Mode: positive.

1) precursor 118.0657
65.039; 14 <C5H5+> / 78.985; 4 / 89.039; 18 <C7H5+> / 90.046; 7 / 91.055; 40 <C7H7+> / 92.058; 6 / 118.065; 100 <C8H8N+ precursor>
Interpretation: Composition C8H8N+; not identified further. Elutes at 353 s.

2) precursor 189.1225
84.960; 4 / 86.097; 100 <C5H12N+> / 87.100; 6 / 132.102; 51 <C6H14NO2+> / 133.106; 6 / 141.066; 4 <C6H9N2O2+> / 143.118; 16 <C7H15N2O+>
Interpretation: Ion C8H17N2O3+, likely [M+H]+ of C8H16N2O3; structure open. Elutes at 236 s.
Candidates for C8H16N2O3 [M+H]+, with the chance of each: Gly-Ile, CCC(C)C(NC(=O)CN)C(=O)O (15%) | Gly-Leu, CC(C)CC(NC(=O)CN)C(=O)O (12%) | other (73%)

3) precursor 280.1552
77.039; 5 <C6H5+> / 86.060; 8 <C4H8NO+> / 91.055; 19 <C7H7+> / 95.049; 14 <C6H7O+> / 107.049; 7 <C7H7O+> / 123.044; 9 <C7H7O2+> / 136.076; 11 <C8H10NO+> / 165.055; 13 <C9H9O3+> / 176.107; 24 <C11H14NO+> / 182.082; 8 <C9H12NO3+> / 222.113; 100 <C12H16NO3+> / 223.117; 14
Interpretation: Composition C15H22NO4+; not identified further. Likely class: Carboxylic acids and derivatives. Elutes at 355 s.

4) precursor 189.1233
69.070; 6 <C5H9+> / 75.055; 12 <C2H7N2O+> / 84.960; 2 / 86.097; 100 <C5H12N+> / 87.100; 5 / 132.102; 45 <C6H14NO2+> / 133.105; 3 / 143.118; 36 <C7H15N2O+> / 144.121; 3
Interpretation: Ion C8H17N2O3+, likely [M+H]+ of C8H16N2O3; structure open. Likely class: Carboxylic acids and derivatives. Elutes at 209 s.
Candidates for C8H16N2O3 [M+H]+, with the chance of each: Gly-Ile, CCC(C)C(NC(=O)CN)C(=O)O (16%) | Gly-Leu, CC(C)CC(NC(=O)CN)C(=O)O (12%) | other (72%)

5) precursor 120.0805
65.039; 4 <C5H5+> / 77.039; 28 <C6H5+> / 78.042; 2 / 91.054; 15 <C7H7+> / 93.070; 10 <C7H9+> / 95.049; 2 / 102.047; 2 / 103.054; 55 <C8H7+> / 104.058; 5 / 105.045; 6 / 118.065; 3 / 120.081; 100 <C8H10N+ precursor>
Interpretation: Composition C8H10N+; not identified further. Elutes at 195 s.

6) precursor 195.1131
70.065; 51 <C4H8N+> / 71.068; 3 / 98.060; 29 <C5H8NO+> / 195.113; 100 <C10H15N2O2+ precursor>
Interpretation: Composition C10H15N2O2+; not identified further. Elutes at 371 s.

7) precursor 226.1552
70.065; 32 <C4H8N+> / 84.081; 12 <C5H10N+> / 98.061; 2 / 125.071; 13 <C6H9N2O+> / 153.065; 3 / 154.073; 4 / 181.135; 4 <C10H17N2O+> / 209.129; 100 <C11H17N2O2+> / 210.132; 13 / 226.155; 29 <C11H20N3O2+ precursor>
Interpretation: Ion C11H20N3O2+, likely [M+H]+ of C11H19N3O2; structure open. Likely class: Carboxylic acids and derivatives. Elutes at 156 s.
Candidates for C11H19N3O2 [M+H]+, with the chance of each: NCCCCC1NC(=O)C2CCCN2C1=O (30%) | other (70%)

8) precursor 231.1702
72.081; 100 <C4H10N+> / 73.084; 5 / 86.097; 13 <C5H12N+> / 132.102; 11 <C6H14NO2+>
Interpretation: Ion C11H23N2O3+, likely [M+H]+ of C11H22N2O3; structure open. Likely class: Carboxylic acids and derivatives. Elutes at 338 s.
Candidates for C11H22N2O3 [M+H]+, with the chance of each: Valylleucine, CC(C)CC(NC(=O)C(N)C(C)C)C(=O)O (8%) | ValylIsoleucine, CCC(C)C(NC(=O)C(N)C(C)C)C(=O)O (5%) | other (87%)

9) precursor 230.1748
69.070; 5 <C5H9+> / 85.039; 3 / 86.096; 21 <C5H12N+> / 113.034; 2 / 116.071; 5 <C5H10NO2+> / 126.128; 18 <C8H16N+> / 127.132; 3 / 132.102; 6 <C6H14NO2+> / 141.103; 4 / 172.134; 100 <C9H18NO2+> / 173.136; 11 / 211.108; 5
Interpretation: Ion C12H24NO3+, likely [M+H]+ of C12H23NO3; structure open. Elutes at 379 s.
Candidates for C12H23NO3 [M+H]+, with the chance of each: 4-methyl-2-[(2-methyl-4-oxopentan-2-yl)amino]pentanoic acid, CC(=O)CC(C)(C)NC(CC(C)C)C(=O)O (8%) | CCC(C)C(NC(C)(C)CC(C)=O)C(=O)O (in silico) (5%) | other (87%)

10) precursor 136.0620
65.014; 9 <C3HN2+> / 67.029; 5 <C3H3N2+> / 92.025; 10 <C4H2N3+> / 119.036; 18 <C5H3N4+> / 136.062; 100 <C5H6N5+ precursor>
Interpretation: Composition C5H6N5+; not identified further. Elutes at 158 s.

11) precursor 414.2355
70.065; 87 <C4H8N+> / 86.096; 11 <C5H12N+> / 127.087; 12 <C6H11N2O+> / 141.103; 5 <C7H13N2O+> / 153.103; 6 <C8H13N2O+> / 155.082; 12 <C7H11N2O2+> / 169.098; 20 <C8H13N2O2+> / 226.120; 13 <C10H16N3O3+> / 244.130; 100 <C10H18N3O4+> / 245.134; 9 / 268.166; 8 <C13H22N3O3+> / 301.152; 35 <C12H21N4O5+> / 302.154; 8 / 311.208; 10 <C15H27N4O3+> / 312.211; 5 / 339.206; 6 <C16H27N4O4+> / 355.199; 5 <C16H27N4O5+> / 414.236; 7 <C18H32N5O6+ precursor>
Interpretation: Ion C18H32N5O6+, likely [M+H]+ of C18H31N5O6; structure open. Likely class: Polypeptides. Elutes at 375 s.
Candidates for C18H31N5O6 [M+H]+, with the chance of each: CCC(C)C(N)C(=O)NCC(=O)N1CCCC1C(=O)NC(C)C(=O)NCC(=O)O (in silico) (22%) | other (78%)

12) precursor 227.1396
68.049; 20 <C4H6N+> / 70.065; 4 <C4H8N+> / 72.045; 3 <C3H6NO+> / 86.060; 38 <C4H8NO+> / 86.097; 39 <C5H12N+> / 87.064; 2 / 87.100; 2 / 114.055; 8 <C5H8NO2+> / 114.092; 6 <C6H12NO+> / 124.112; 1 / 136.113; 4 <C9H14N+> / 143.082; 1 / 153.139; 12 <C9H17N2+> / 181.098; 3 <C9H13N2O2+> / 181.134; 14 <C10H17N2O+> / 199.145; 13 <C10H19N2O2+> / 209.129; 3 <C11H17N2O2+> / 227.140; 100 <C11H19N2O3+ precursor>
Interpretation: Ion C11H19N2O3+, likely [M+H]+ of C11H18N2O3; structure open. Likely class: Carboxylic acids and derivatives. Elutes at 419 s.
Candidates for C11H18N2O3 [M+H]+, with the chance of each: CC(C)CC1NC(=O)C2C(O)CCN2C1=O (27%) | cyclo(L-Leu-L-4-Hyp), CC(C)CC1NC(=O)C2CC(O)CN2C1=O (12%) | cyclo(2-Hydroxy-Pro-Leu), CC(C)CC1NC(=O)C2(O)CCCN2C1=O (9%) | CCC(C)C1NC(=O)C2C(O)CCN2C1=O (6%) | CC(C)CC1N=C(O)C2CCC(O)N2C1=O (6%) | other (40%)

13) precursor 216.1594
86.096; 9 <C5H12N+> / 102.055; 15 <C4H8NO2+> / 112.112; 46 <C7H14N+> / 113.116; 4 / 130.123; 9 <C7H16NO+> / 158.118; 100 <C8H16NO2+> / 159.121; 9
Interpretation: Ion C11H22NO3+, likely [M+H]+ of C11H21NO3; structure open. Elutes at 327 s.
Candidates for C11H21NO3 [M+H]+, with the chance of each: CCC(C)C(NC(C)CC(C)=O)C(=O)O (38%) | CC(=O)CC(C)NC(CC(C)C)C(=O)O (3%) | other (59%)

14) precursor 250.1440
77.038; 3 / 79.054; 7 <C6H7+> / 91.054; 10 <C7H7+> / 103.054; 13 <C8H7+> / 105.070; 7 <C8H9+> / 117.057; 3 / 118.065; 4 <C8H8N+> / 120.081; 17 <C8H10N+> / 128.062; 4 / 129.070; 5 <C10H9+> / 130.065; 3 / 131.073; 2 / 146.097; 66 <C10H12N+> / 147.100; 7 / 164.107; 4 <C10H14NO+> / 192.102; 100 <C11H14NO2+> / 193.105; 13
Interpretation: Composition C14H20NO3+; not identified further. Likely class: Carboxylic acids and derivatives. Elutes at 402 s.

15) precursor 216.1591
69.070; 5 <C5H9+> / 72.081; 4 / 86.096; 8 <C5H12N+> / 112.112; 56 <C7H14N+> / 113.116; 4 / 118.086; 3 / 130.122; 9 <C7H16NO+> / 158.118; 100 <C8H16NO2+> / 159.121; 13
Interpretation: Ion C11H22NO3+, likely [M+H]+ of C11H21NO3; structure open. Likely class: Carboxylic acids and derivatives. Elutes at 293 s.
Candidates for C11H21NO3 [M+H]+, with the chance of each: CCC(C)C(NC(C)CC(C)=O)C(=O)O (38%) | CC(=O)CC(C)NC(CC(C)C)C(=O)O (3%) | other (59%)

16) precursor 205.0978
91.055; 28 <C7H7+> / 103.054; 2 / 115.055; 27 <C9H7+> / 116.060; 4 / 117.058; 21 / 118.065; 33 <C8H8N+ (piece *c1c[nH]c2ccccc12)> / 119.069; 3 / 130.066; 11 <C9H8N+ indolylmethyl (quinolinium)> / 132.081; 10 <C9H10N+ (piece *Cc1c[nH]c2ccccc12)> / 142.065; 8 <C10H8N+> / 143.073; 14 / 144.081; 21 <C10H10N+> / 146.060; 100 <C9H8NO+> / 147.064; 10 / 159.092; 12 <C10H11N2+ tryptophan immonium> / 170.061; 8 <C11H8NO+> / 188.071; 94 <C11H10NO2+> / 189.075; 12
Interpretation: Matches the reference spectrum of Tryptophan. Formula C11H12N2O2, ion [M+H]+, structure NC(Cc1c[nH]c2ccccc12)C(=O)O. Elutes at 353 s.

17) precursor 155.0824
70.065; 36 <C4H8N+> / 71.068; 2 / 82.065; 12 <C5H8N+> / 83.069; 1 / 85.040; 3 <C3H5N2O+> / 98.060; 1 / 99.092; 6 <C5H11N2+> / 127.087; 22 <C6H11N2O+> / 128.090; 2 / 155.082; 100 <C7H11N2O2+ precursor>
Interpretation: [M+H]+ of C7H10N2O2: Cyclo-prolylglycine, O=C1NCC(=O)N2CCCC12, or an isomer much like it. Elutes at 168 s.
Candidates for C7H10N2O2 [M+H]+, with the chance of each: Cyclo-prolylglycine, O=C1NCC(=O)N2CCCC12 (92%) | other (8%)

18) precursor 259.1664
72.081; 8 <C4H10N+> / 98.097; 4 / 118.087; 4 <C5H12NO2+> / 155.118; 78 <C8H15N2O+> / 156.122; 9 / 201.124; 100 <C9H17N2O3+> / 202.127; 14
Interpretation: Ion C12H23N2O4+, likely [M+H]+ of C12H22N2O4; structure open. Likely class: Carboxylic acids and derivatives. Elutes at 332 s.
Candidates for C12H22N2O4 [M+H]+, with the chance of each: CC(=O)CC(C)NCC(=O)NC(C(=O)O)C(C)C (38%) | other (62%)

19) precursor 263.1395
70.065; 26 <C4H8N+> / 77.039; 5 <C6H5+> / 79.055; 6 <C6H7+> / 91.054; 6 <C7H7+> / 98.060; 5 <C5H8NO+> / 103.054; 24 <C8H7+> / 116.071; 45 <C5H10NO2+> / 120.081; 64 <C8H10N+> / 128.063; 8 / 160.112; 25 <C11H14N+> / 206.118; 100 <C12H16NO2+> / 207.122; 16 / 217.134; 27 <C13H17N2O+> / 263.140; 18 <C14H19N2O3+ precursor>
Interpretation: Composition C14H19N2O3+; not identified further. Likely class: Carboxylic acids and derivatives. Elutes at 429 s.

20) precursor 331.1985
72.081; 100 <C4H10N+> / 129.102; 49 <C6H13N2O+> / 157.097; 28 <C7H13N2O2+> / 158.100; 4 / 175.108; 58 <C7H15N2O3+> / 176.111; 7
Interpretation: Ion C14H27N4O5+, likely [M+H]+ of C14H26N4O5; structure open. Elutes at 323 s.

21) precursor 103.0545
74.015; 3 / 77.039; 84 <C6H5+> / 78.043; 5 / 95.049; 8 / 103.054; 100 <C8H7+ precursor>
Interpretation: Composition C8H7+; not identified further. May be an in-source fragment. Elutes at 187 s.

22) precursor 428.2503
70.065; 21 <C4H8N+> / 72.081; 77 <C4H10N+> / 73.084; 4 / 116.071; 77 <C5H10NO2+> / 117.073; 5 / 129.102; 23 <C6H13N2O+> / 157.097; 40 <C7H13N2O2+> / 173.092; 100 <C7H13N2O3+> / 174.095; 9 / 203.103; 4 <C8H15N2O4+> / 211.144; 13 <C11H19N2O2+> / 214.118; 9 <C9H16N3O3+> / 227.139; 8 <C11H19N2O3+> / 256.166; 19 <C12H22N3O3+> / 272.161; 36 <C12H22N3O4+> / 273.164; 4 / 285.192; 7 <C13H25N4O3+> / 313.187; 10 <C14H25N4O4+>
Interpretation: Ion C19H34N5O6+, likely [M+H]+ of C19H33N5O6; structure open. Likely class: Polypeptides. Elutes at 405 s.
Candidates for C19H33N5O6 [M+H]+, with the chance of each: CC(C)C(NC(=O)CN)C(=O)NC(C(=O)NCC(=O)N1CCCC1C(=O)O)C(C)C (in silico) (17%) | CC(C)C(N)C(=O)NCC(=O)NC(C(=O)NCC(=O)N1CCCC1C(=O)O)C(C)C (in silico) (5%) | other (78%)

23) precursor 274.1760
72.081; 70 <C4H10N+> / 73.083; 4 / 91.054; 6 <C7H7+> / 118.086; 8 <C5H12NO2+> / 120.080; 4 <C8H10N+> / 129.102; 100 <C6H13N2O+> / 130.105; 8 / 157.097; 14 <C7H13N2O2+> / 216.942; 5 / 259.145; 11
Interpretation: Ion C12H24N3O4+, likely [M+H]+ of C12H23N3O4; structure open. Elutes at 339 s.
Candidates for C12H23N3O4 [M+H]+, with the chance of each: Gly-Val-Val, CC(C)C(NC(=O)C(NC(=O)CN)C(C)C)C(=O)O (45%) | Val-Gly-Val, CC(C)C(N)C(=O)NCC(=O)NC(C(=O)O)C(C)C (5%) | other (50%)

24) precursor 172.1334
70.065; 25 <C4H8N+> / 84.080; 10 <C5H10N+> / 86.097; 8 <C5H12N+> / 126.128; 100 <C8H16N+> / 127.132; 12 / 130.008; 5 / 172.134; 29 <C9H18NO2+ precursor>
Interpretation: Ion C9H18NO2+, likely [M+H]+ of C9H17NO2; structure open. Likely class: Carboxylic acids and derivatives. Elutes at 388 s.
Candidates for C9H17NO2 [M+H]+, with the chance of each: 2-(cyclopropylamino)-4-methylpentanoic acid, CC(C)CC(NC1CC1)C(=O)O (7%) | 4-methyl-2-(prop-2-enylamino)pentanoic acid, C=CCNC(CC(C)C)C(=O)O (7%) | 3-methyl-2-(prop-2-enylamino)pentanoic acid, C=CCNC(C(=O)O)C(C)CC (6%) | 2-(cyclopropylamino)-3-methylpentanoic acid, CCC(C)C(NC1CC1)C(=O)O (5%) | other (75%)

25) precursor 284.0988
110.035; 10 <C4H4N3O+> / 135.031; 28 <C5H3N4O+> / 152.057; 100 <C5H6N5O+> / 153.041; 4 / 153.059; 6
Interpretation: Ion C10H14N5O5+, likely [M+H]+ of C10H13N5O5; structure open. Elutes at 171 s.
Candidates for C10H13N5O5 [M+H]+, with the chance of each: Guanosine, Nc1nc2c(ncn2C2OC(CO)C(O)C2O)c(=O)[nH]1 (43%) | other (57%)

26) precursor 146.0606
65.039; 12 <C5H5+> / 89.039; 10 <C7H5+> / 90.047; 15 / 91.054; 47 <C7H7+> / 92.058; 4 / 115.054; 8 / 117.058; 18 / 117.070; 8 / 118.066; 100 <C8H8N+> / 119.069; 12 / 143.072; 3 / 144.081; 43 / 146.060; 18 <C9H8NO+ precursor>
Interpretation: Composition C9H8NO+; not identified further. Likely class: Indoles and derivatives. May be an in-source fragment. Elutes at 353 s.

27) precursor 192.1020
77.038; 13 <C6H5+> / 79.054; 9 <C6H7+> / 91.054; 15 <C7H7+> / 103.054; 14 <C8H7+> / 105.045; 5 / 105.070; 10 <C8H9+> / 107.049; 4 / 117.058; 5 / 118.065; 6 <C8H8N+> / 120.081; 26 <C8H10N+> / 128.062; 6 / 129.070; 6 <C10H9+> / 130.065; 5 / 131.049; 4 / 131.073; 2 / 146.096; 100 <C10H12N+> / 147.100; 10 / 192.102; 7 <C11H14NO2+ precursor>
Interpretation: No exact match. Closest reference: 2-Hydroxy-N-phenylpropanamide, CC(O)C(=O)Nc1ccccc1 ([M+H]+ 166.0863), shifted by +26.0157 (+C2H2). (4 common, 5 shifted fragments) Formula C11H13NO2, [M+H]+. The formula is firmer than the structure. Elutes at 403 s.

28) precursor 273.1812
86.097; 15 <C5H12N+> / 101.071; 10 <C4H9N2O+> / 112.112; 5 <C7H14N+> / 169.134; 100 <C9H17N2O+> / 170.138; 10 / 214.084; 10 / 215.139; 98 <C10H19N2O3+> / 216.142; 14
Interpretation: Ion C13H25N2O4+, likely [M+H]+ of C13H24N2O4; structure open. Likely class: Carboxylic acids and derivatives. Elutes at 403 s.
Candidates for C13H24N2O4 [M+H]+, with the chance of each: CCC(CC(C)=O)NCC(=O)NC(C(=O)O)C(C)C (in silico) (13%) | other (87%)

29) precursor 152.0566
110.035; 14 <C4H4N3O+> / 135.030; 51 <C5H3N4O+> / 136.034; 3 / 152.057; 100 <C5H6N5O+ precursor>
Interpretation: Composition C5H6N5O+; not identified further. Likely class: Imidazopyrimidines. Elutes at 177 s.

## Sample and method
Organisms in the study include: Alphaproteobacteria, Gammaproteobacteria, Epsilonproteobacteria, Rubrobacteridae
Mass spectrometer: maXis
Study design: Sixty difficult-to-grow marine and terrestrial bacterial strains from four phyla were cultivated and their intracellular metabolomes profiled by LC-MS/MS. The aim was to compare metabolic potential across strains and phyla and pre-select promising producers of novel natural products. The design has one extract per strain and no treatment groups.
Material: bacterial cells
Method: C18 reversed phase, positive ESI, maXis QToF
Extract: acetone extract of biomass
Dataset: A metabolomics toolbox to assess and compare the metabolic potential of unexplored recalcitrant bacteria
Keywords: recalcitrant bacteria, marine bacteria, soil bacteria, novel bacteria species
Accession: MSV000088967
